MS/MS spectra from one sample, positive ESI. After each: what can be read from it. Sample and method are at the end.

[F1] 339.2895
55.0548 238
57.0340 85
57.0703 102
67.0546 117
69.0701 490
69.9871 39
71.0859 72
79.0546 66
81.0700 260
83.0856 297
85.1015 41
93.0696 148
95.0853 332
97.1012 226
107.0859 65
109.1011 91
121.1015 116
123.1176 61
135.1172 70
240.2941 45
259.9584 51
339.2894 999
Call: Ion formula C21H39O3+; adduct and structure open. Confidence 1.00. RT = 6.5 min.
Peak formulas, by exact mass: 339.2894: precursor | 135.1172: C10H15+ | 123.1176: C9H15+ | 121.1015: C9H13+ | 109.1011: C8H13+ | 107.0859: C8H11+ | 97.1012: C7H13+ | 95.0853: C7H11+ | 93.0696: C7H9+ | 85.1015: C6H13+ | 83.0856: C6H11+ | 81.0700: C6H9+ | 79.0546: C6H7+ | 71.0859: C5H11+ | 69.0701: C5H9+ | 67.0546: C5H7+ | 57.0703: C4H9+ | 57.0340: C3H5O+ | 55.0548: C4H7+

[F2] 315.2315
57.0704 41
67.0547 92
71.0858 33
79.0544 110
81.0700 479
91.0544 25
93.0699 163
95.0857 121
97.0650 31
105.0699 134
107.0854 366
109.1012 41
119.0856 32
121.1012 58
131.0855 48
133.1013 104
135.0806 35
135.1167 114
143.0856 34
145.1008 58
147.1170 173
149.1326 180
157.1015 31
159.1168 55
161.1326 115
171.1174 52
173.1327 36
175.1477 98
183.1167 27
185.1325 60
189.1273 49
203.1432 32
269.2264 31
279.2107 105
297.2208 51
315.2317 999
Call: Likely formula C21H30O2 ([M+H]+, ion C21H31O2+). Confidence 0.86. RT = 6.5 min.
Peak formulas, by exact mass: 315.2317: precursor | 297.2208: C21H29O+ | 279.2107: C21H27+ | 269.2264: C20H29+ | 203.1432: C14H19O+ | 189.1273: C13H17O+ | 185.1325: C14H17+ | 183.1167: C14H15+ | 175.1477: C13H19+ | 173.1327: C13H17+ | 171.1174: C13H15+ | 161.1326: C12H17+ | 159.1168: C12H15+ | 157.1015: C12H13+ | 149.1326: C11H17+ | 147.1170: C11H15+ | 145.1008: C11H13+ | 143.0856: C11H11+ | 135.1167: C10H15+ | 135.0806: C9H11O+ | 133.1013: C10H13+ | 131.0855: C10H11+ | 121.1012: C9H13+ | 119.0856: C9H11+ | 109.1012: C8H13+ | 107.0854: C8H11+ | 105.0699: C8H9+ | 97.0650: C6H9O+ | 95.0857: C7H11+ | 93.0699: C7H9+ | 91.0544: C7H7+ | 81.0700: C6H9+ | 79.0544: C6H7+ | 71.0858: C5H11+ | 67.0547: C5H7+ | 57.0704: C4H9+
Possible structures for C21H30O2 [M+H]+ (probability): 0.25 CC12CCC=CC1=CCC1C2CCC2(C)C(C(=O)CO)CCC12 | 0.05 CC12CCC3C4CCCC=C4CCC3C1CCC21CCC(=O)O1 | 0.03 CC12CC=CC=C1CCC1C2CCC2(C)C(CC(=O)O)CCC12 | 0.03 CC(=O)C1=CC=C2C3CCC4CC(O)CCC4(C)C3CCC12C (in silico) | 0.64 not listed

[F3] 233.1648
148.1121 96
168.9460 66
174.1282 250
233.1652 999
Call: Ion formula C14H21N2O+; adduct and structure open. Confidence 0.99. RT = 6.7 min.
Peak formulas, by exact mass: 233.1652: precursor | 174.1282: C12H16N+ | 148.1121: C10H14N+

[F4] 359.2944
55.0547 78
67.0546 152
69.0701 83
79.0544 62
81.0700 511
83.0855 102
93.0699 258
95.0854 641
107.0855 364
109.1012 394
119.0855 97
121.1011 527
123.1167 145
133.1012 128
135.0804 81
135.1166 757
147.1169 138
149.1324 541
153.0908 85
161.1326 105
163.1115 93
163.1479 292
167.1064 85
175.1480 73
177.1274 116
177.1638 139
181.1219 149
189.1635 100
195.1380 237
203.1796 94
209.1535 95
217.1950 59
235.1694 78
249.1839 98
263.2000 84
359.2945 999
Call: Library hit: Lithocholic acid; C24H40O3; [M+H-H2O]+; CC(CCC(=O)O)C1CCC2C3CCC4CC(O)CCC4(C)C3CCC12C. A positional isomer or stereoisomer could give the same spectrum. RT = 6.8 min.
Peak formulas, by exact mass: 359.2945: precursor | 263.2000: C17H27O2+ | 249.1839: C16H25O2+ | 235.1694: C15H23O2+ | 217.1950: C16H25+ | 209.1535: C13H21O2+ | 203.1796: C15H23+ | 195.1380: C12H19O2+ | 189.1635: C14H21+ | 181.1219: C11H17O2+ | 177.1638: C13H21+ | 177.1274: C12H17O+ | 175.1480: C13H19+ | 167.1064: C10H15O2+ | 163.1479: C12H19+ | 163.1115: C11H15O+ | 161.1326: C12H17+ | 153.0908: C9H13O2+ | 149.1324: C11H17+ | 147.1169: C11H15+ | 135.1166: C10H15+ | 135.0804: C9H11O+ | 133.1012: C10H13+ | 123.1167: C9H15+ | 121.1011: C9H13+ | 119.0855: C9H11+ | 109.1012: C8H13+ | 107.0855: C8H11+ | 95.0854: C7H11+ | 93.0699: C7H9+ | 83.0855: C6H11+ | 81.0700: C6H9+ | 79.0544: C6H7+ | 69.0701: C5H9+ | 67.0546: C5H7+ | 55.0547: C4H7+

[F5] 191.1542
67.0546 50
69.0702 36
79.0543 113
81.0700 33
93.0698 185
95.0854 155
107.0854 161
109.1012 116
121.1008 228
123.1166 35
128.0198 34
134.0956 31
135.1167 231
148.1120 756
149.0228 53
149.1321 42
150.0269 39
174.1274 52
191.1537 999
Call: Likely formula C12H18N2 ([M+H]+, ion C12H19N2+). Confidence 0.93. RT = 6.9 min.
Peak formulas, by exact mass: 191.1537: precursor | 174.1274: C12H16N+ | 149.1321: C11H17+ | 148.1120: C10H14N+ | 135.1167: C10H15+ | 134.0956: C9H12N+ | 123.1166: C9H15+ | 121.1008: C9H13+ | 109.1012: C8H13+ | 107.0854: C8H11+ | 95.0854: C7H11+ | 93.0698: C7H9+ | 81.0700: C6H9+ | 79.0543: C6H7+ | 69.0702: C5H9+ | 67.0546: C5H7+
Possible structures for C12H18N2 [M+H]+ (probability): 0.06 1-(2,3-dimethylphenyl)piperazine, Cc1cccc(N2CCNCC2)c1C | 0.04 1-(3,4-dimethylphenyl)piperazine, Cc1ccc(N2CCNCC2)cc1C | 0.04 1-(3,5-dimethylphenyl)piperazine, Cc1cc(C)cc(N2CCNCC2)c1 | 0.86 not listed

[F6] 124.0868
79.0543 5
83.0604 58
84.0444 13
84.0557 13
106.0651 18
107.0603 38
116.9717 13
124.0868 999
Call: Ion formula C6H10N3+; adduct and structure open. Confidence 1.00. RT = 7.1 min.
Peak formulas, by exact mass: 124.0868: precursor | 107.0603: C6H7N2+ | 84.0557: C3H6N3+ | 83.0604: C4H7N2+

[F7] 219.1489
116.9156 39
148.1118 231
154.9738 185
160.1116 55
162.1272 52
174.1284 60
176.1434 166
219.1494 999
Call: Likely formula C13H18N2O ([M+H]+, ion C13H19N2O+). Confidence 0.98. RT = 7.1 min.
Peak formulas, by exact mass: 219.1494: precursor | 176.1434: C12H18N+ | 174.1284: C12H16N+ | 162.1272: C11H16N+ | 160.1116: C11H14N+ | 148.1118: C10H14N+

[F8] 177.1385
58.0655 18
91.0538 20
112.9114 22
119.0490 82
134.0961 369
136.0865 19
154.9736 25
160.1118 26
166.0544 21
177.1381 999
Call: Ion formula C11H17N2+; adduct and structure open. Confidence 1.00. RT = 7.2 min.
Peak formulas, by exact mass: 177.1381: precursor | 160.1118: C11H14N+ | 134.0961: C9H12N+ | 91.0538: C7H7+ | 58.0655: C3H8N+
Possible structures for C11H16N2 [M+H]+ (probability): 0.15 1-methyl-3-phenylpiperazine, CN1CCNC(c2ccccc2)C1 | 0.10 1-(3-Methylphenyl)piperazine, Cc1cccc(N2CCNCC2)c1 | 0.03 1-(4-methylphenyl)piperazine, Cc1ccc(N2CCNCC2)cc1 | 0.72 not listed

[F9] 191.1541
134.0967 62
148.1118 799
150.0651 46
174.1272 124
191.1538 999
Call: Likely formula C12H18N2 ([M+H]+, ion C12H19N2+). Confidence 0.92. RT = 7.2 min.
Peak formulas, by exact mass: 191.1538: precursor | 174.1272: C12H16N+ | 148.1118: C10H14N+ | 134.0967: C9H12N+

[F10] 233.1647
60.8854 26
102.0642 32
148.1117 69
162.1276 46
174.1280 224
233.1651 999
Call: Likely formula C14H20N2O ([M+H]+, ion C14H21N2O+). Confidence 0.91. RT = 7.3 min.
Peak formulas, by exact mass: 233.1651: precursor | 174.1280: C12H16N+ | 162.1276: C11H16N+ | 148.1117: C10H14N+

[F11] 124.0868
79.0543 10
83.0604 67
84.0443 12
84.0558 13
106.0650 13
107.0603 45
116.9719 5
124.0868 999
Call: Ion formula C6H10N3+; adduct and structure open. Class: Diazines. Confidence 1.00. RT = 7.3 min.
Peak formulas, by exact mass: 124.0868: precursor | 107.0603: C6H7N2+ | 84.0558: C3H6N3+ | 83.0604: C4H7N2+

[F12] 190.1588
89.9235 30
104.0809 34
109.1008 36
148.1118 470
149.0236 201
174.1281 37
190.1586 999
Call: Ion formula C13H20N+; adduct and structure open. Confidence 1.00. RT = 7.3 min.
Peak formulas, by exact mass: 190.1586: precursor | 174.1281: C12H16N+ | 148.1118: C10H14N+ | 109.1008: C8H13+
Possible structures for C13H19N [M+H]+ (probability): 0.04 3,3-dimethyl-6-propan-2-yl-1,2-dihydroindole, CC(C)c1ccc2c(c1)NCC2(C)C | 0.04 2-methyl-8-propan-2-yl-1,2,3,4-tetrahydroquinoline, CC1CCc2cccc(C(C)C)c2N1 | 0.04 3,3-dimethyl-7-propan-2-yl-1,2-dihydroindole, CC(C)c1cccc2c1NCC2(C)C | 0.88 not listed

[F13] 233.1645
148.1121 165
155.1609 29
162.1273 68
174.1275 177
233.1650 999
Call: Ion formula C14H21N2O+; adduct and structure open. Confidence 0.99. RT = 7.4 min.
Peak formulas, by exact mass: 233.1650: precursor | 174.1275: C12H16N+ | 162.1273: C11H16N+ | 148.1121: C10H14N+

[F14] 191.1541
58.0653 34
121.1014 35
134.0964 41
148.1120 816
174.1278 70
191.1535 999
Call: Likely formula C12H18N2 ([M+H]+, ion C12H19N2+). Confidence 0.90. RT = 7.5 min.
Peak formulas, by exact mass: 191.1535: precursor | 174.1278: C12H16N+ | 148.1120: C10H14N+ | 134.0964: C9H12N+ | 121.1014: C9H13+ | 58.0653: C3H8N+

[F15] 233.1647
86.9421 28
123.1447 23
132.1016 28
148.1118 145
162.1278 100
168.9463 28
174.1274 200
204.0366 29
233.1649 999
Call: Ion formula C14H21N2O+; adduct and structure open. Confidence 0.99. RT = 7.6 min.
Peak formulas, by exact mass: 233.1649: precursor | 174.1274: C12H16N+ | 162.1278: C11H16N+ | 148.1118: C10H14N+

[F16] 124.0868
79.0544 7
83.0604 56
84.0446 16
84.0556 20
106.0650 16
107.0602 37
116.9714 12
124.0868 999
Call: Ion formula C6H10N3+; adduct and structure open. Class: Diazines. Confidence 1.00. RT = 7.7 min.
Peak formulas, by exact mass: 124.0868: precursor | 107.0602: C6H7N2+ | 84.0556: C3H6N3+ | 83.0604: C4H7N2+

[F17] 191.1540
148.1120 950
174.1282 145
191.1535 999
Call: Likely formula C12H18N2 ([M+H]+, ion C12H19N2+). Confidence 0.90. RT = 7.7 min.
Peak formulas, by exact mass: 191.1535: precursor | 174.1282: C12H16N+ | 148.1120: C10H14N+

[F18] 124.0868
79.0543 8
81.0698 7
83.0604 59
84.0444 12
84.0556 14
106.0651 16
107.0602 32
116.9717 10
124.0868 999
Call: Ion formula C6H10N3+; adduct and structure open. Confidence 1.00. RT = 7.8 min.
Peak formulas, by exact mass: 124.0868: precursor | 107.0602: C6H7N2+ | 84.0556: C3H6N3+ | 83.0604: C4H7N2+

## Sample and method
Species: Rattus
MS platform: Q Exactive
Preparation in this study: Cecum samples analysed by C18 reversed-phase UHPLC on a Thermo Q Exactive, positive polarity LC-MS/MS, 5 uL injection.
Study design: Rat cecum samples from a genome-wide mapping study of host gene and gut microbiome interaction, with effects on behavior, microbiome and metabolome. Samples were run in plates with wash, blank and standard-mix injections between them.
Material: cecum
Method: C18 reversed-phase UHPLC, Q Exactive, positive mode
Study: SEED - Rat Cecum
Accession: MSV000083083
